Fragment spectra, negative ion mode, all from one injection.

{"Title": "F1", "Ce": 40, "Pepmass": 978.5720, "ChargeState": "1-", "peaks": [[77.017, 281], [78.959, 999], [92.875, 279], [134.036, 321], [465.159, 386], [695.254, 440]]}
Ion formula C50H84F3NO12P-; adduct and structure open. This ion alone may not settle the call. It comes off at 16.5 min.
Fragment ions: 78.959 O3P-

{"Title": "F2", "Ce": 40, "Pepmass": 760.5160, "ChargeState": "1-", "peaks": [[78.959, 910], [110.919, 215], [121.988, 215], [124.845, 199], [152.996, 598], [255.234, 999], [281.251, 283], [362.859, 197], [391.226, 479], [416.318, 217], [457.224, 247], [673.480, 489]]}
[M-H]- of PS 16:0_18:1, C40H76NO10P (rule-based lipid annotation). Chain lengths come from the fragments; sn-positions and double-bond positions are open. It comes off at 16.6 min.
Fragment ions: 457.224 C19H38O10P- | 416.318 C26H42NO3- | 391.226 C19H36O6P- | 255.234 C16H31O2- | 152.996 C3H6O5P- | 78.959 O3P-

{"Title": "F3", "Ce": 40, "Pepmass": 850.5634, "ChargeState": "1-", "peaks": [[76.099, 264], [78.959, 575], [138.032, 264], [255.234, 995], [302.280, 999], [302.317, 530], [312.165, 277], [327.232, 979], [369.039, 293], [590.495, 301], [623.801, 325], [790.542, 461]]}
Lipid: PC 16:0_22:6 (C46H80NO8P, [M+HCOO]-). It comes off at 16.6 min.
Fragment ions: 790.542 C45H77NO8P- | 369.039 C15H14O9P- | 327.232 C15H36O5P- | 255.234 C16H31O2- | 138.032 C3H9NO3P- | 78.959 O3P-

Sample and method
Species: Mus musculus
MS platform: Thermo Q Exactive HF hybrid Orbitrap
Run details: material: anterior cingulate cortex; genotype: FMR1 knockout; chromatography: Reversed phase; Thermo Hypersil GOLD aQ (100 x 2.1mm,1.9um); sample source: Anterior Cingulate Cortex; treatment: KO
Dataset: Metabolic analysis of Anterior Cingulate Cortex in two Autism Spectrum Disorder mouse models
